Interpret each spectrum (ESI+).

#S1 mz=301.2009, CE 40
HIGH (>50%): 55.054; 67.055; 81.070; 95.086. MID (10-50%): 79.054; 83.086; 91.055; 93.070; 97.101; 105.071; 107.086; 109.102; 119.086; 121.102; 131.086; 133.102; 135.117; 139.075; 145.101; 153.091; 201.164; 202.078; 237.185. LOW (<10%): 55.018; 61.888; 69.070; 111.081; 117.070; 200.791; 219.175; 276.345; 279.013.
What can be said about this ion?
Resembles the [M+H]+ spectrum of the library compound (O=C(O)CCCCCCCCCCC(=O)CCCCC(=O)O, m/z 315.2166); the precursor differs by -CH2. Formula C16H28O5, [M+H]+. The scaffold is a hypothesis. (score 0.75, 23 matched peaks). tR 635 s.
Peak assignments: m/z 55.054 C4H7+; m/z 67.055 C5H7+; m/z 69.070 C5H9+; m/z 79.054 C6H7+; m/z 81.070 C6H9+; m/z 83.086 C6H11+; m/z 91.055 C7H7+; m/z 93.070 C7H9+; m/z 95.086 C7H11+; m/z 97.101 C7H13+; m/z 105.071 C8H9+; m/z 107.086 C8H11+; m/z 109.102 C8H13+; m/z 111.081 C7H11O+; m/z 117.070 C9H9+; m/z 119.086 C9H11+; m/z 121.102 C9H13+; m/z 131.086 C10H11+; m/z 133.102 C10H13+; m/z 135.117 C10H15+; m/z 145.101 C11H13+; m/z 201.164 C15H21+; m/z 219.175 C15H23O+ loss of CH6O4; m/z 237.185 C15H25O2+ loss of CH2O2 + H2O

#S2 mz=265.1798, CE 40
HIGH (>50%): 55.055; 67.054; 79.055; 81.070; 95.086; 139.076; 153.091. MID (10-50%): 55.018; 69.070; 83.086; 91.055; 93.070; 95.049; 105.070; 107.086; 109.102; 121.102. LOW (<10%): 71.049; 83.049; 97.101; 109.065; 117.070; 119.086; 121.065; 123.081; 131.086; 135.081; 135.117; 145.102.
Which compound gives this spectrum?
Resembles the [M+H-H2O]+ spectrum of FA 18:3;O2 (m/z 293.2111); the precursor differs by -C2H4. That gives C16H25O3+. The scaffold is a hypothesis. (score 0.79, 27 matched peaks). tR 635 s.
Peak assignments: m/z 55.018 C3H3O+; m/z 55.055 C4H7+; m/z 67.054 C5H7+; m/z 69.070 C5H9+; m/z 79.055 C6H7+; m/z 81.070 C6H9+; m/z 83.049 C5H7O+; m/z 83.086 C6H11+; m/z 91.055 C7H7+; m/z 93.070 C7H9+; m/z 95.049 C6H7O+; m/z 95.086 C7H11+; m/z 97.101 C7H13+; m/z 105.070 C8H9+; m/z 107.086 C8H11+; m/z 109.065 C7H9O+; m/z 117.070 C9H9+; m/z 119.086 C9H11+; m/z 121.065 C8H9O+; m/z 121.102 C9H13+; m/z 123.081 C8H11O+; m/z 131.086 C10H11+; m/z 135.081 C9H11O+; m/z 135.117 C10H15+; m/z 145.102 C11H13+

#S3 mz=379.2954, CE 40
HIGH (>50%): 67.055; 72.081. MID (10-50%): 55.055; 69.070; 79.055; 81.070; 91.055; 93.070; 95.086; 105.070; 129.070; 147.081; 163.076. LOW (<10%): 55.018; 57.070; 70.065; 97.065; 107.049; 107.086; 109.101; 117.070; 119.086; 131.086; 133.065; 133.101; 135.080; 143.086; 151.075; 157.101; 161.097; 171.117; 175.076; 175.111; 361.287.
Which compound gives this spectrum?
Ion formula probably C22H39N2O3+. tR 657 s.
Peak assignments: m/z 55.018 C3H3O+; m/z 55.055 C4H7+; m/z 57.070 C4H9+; m/z 67.055 C5H7+; m/z 69.070 C5H9+; m/z 70.065 C4H8N+; m/z 72.081 C4H10N+; m/z 79.055 C6H7+; m/z 81.070 C6H9+; m/z 91.055 C7H7+; m/z 93.070 C7H9+; m/z 95.086 C7H11+; m/z 97.065 C6H9O+; m/z 105.070 C8H9+; m/z 107.049 C7H7O+; m/z 107.086 C8H11+; m/z 109.101 C8H13+; m/z 117.070 C9H9+; m/z 119.086 C9H11+; m/z 129.070 C10H9+; m/z 131.086 C10H11+; m/z 133.065 C9H9O+; m/z 133.101 C10H13+; m/z 135.080 C9H11O+; m/z 143.086 C11H11+; m/z 147.081 C10H11O+; m/z 151.075 C9H11O2+; m/z 157.101 C12H13+; m/z 161.097 C11H13O+; m/z 163.076 C10H11O2+; m/z 171.117 C13H15+; m/z 175.076 C11H11O2+; m/z 175.111 C12H15O+; m/z 361.287 C22H37N2O2+ loss of H2O

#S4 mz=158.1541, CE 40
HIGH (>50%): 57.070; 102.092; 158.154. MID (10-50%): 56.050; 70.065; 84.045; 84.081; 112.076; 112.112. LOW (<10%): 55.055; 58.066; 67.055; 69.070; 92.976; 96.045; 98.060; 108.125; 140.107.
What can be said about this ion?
C9H20NO+; most likely C9H19NO as [M+H]+. No structure assigned. tR 669 s.
Peak assignments: m/z 55.055 C4H7+; m/z 56.050 C3H6N+; m/z 57.070 C4H9+; m/z 58.066 C3H8N+; m/z 67.055 C5H7+ loss of C4H13NO; m/z 69.070 C5H9+ loss of C4H11NO; m/z 70.065 C4H8N+ loss of C5H12O; m/z 84.081 C5H10N+ loss of C4H10O; m/z 102.092 C5H12NO+ loss of C4H8; m/z 112.112 C7H14N+ loss of C2H6O; m/z 158.154 C9H20NO+ precursor
Structure candidates for C9H19NO [M+H]+, most likely first: N,N-dibutylformamide, CCCCN(C=O)CCCC: 0.12; N-(2-methylpropyl)pentanamide, CCCCC(=O)NCC(C)C: 0.04; other: 0.84

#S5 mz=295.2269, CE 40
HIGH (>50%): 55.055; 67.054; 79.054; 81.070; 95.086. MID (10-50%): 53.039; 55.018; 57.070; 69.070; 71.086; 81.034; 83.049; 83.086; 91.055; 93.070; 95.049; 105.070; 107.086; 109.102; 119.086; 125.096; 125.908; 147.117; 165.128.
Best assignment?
C18H31O3+; most likely C18H30O3 as [M+H]+. No structure assigned. tR 652 s.
Peak assignments: m/z 53.039 C4H5+; m/z 55.018 C3H3O+; m/z 55.055 C4H7+; m/z 57.070 C4H9+; m/z 67.054 C5H7+; m/z 69.070 C5H9+; m/z 71.086 C5H11+; m/z 79.054 C6H7+; m/z 81.034 C5H5O+; m/z 81.070 C6H9+; m/z 83.049 C5H7O+; m/z 83.086 C6H11+; m/z 91.055 C7H7+; m/z 93.070 C7H9+; m/z 95.049 C6H7O+; m/z 95.086 C7H11+; m/z 105.070 C8H9+; m/z 107.086 C8H11+; m/z 109.102 C8H13+; m/z 119.086 C9H11+; m/z 125.096 C8H13O+; m/z 147.117 C11H15+; m/z 165.128 C11H17O+

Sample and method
Sample origin: Homo sapiens
Instrument: Thermo Fusion Tribrid Orbitrap
Extract: 80% methanol with 0.1% formic acid
Material: feces
This injection: chromatography: Reversed phase; BEH C18 column (2.1 × 100 mm, 1.7 µm particle size; ); treatment: defined diet
Data set: Global profiling for human feces
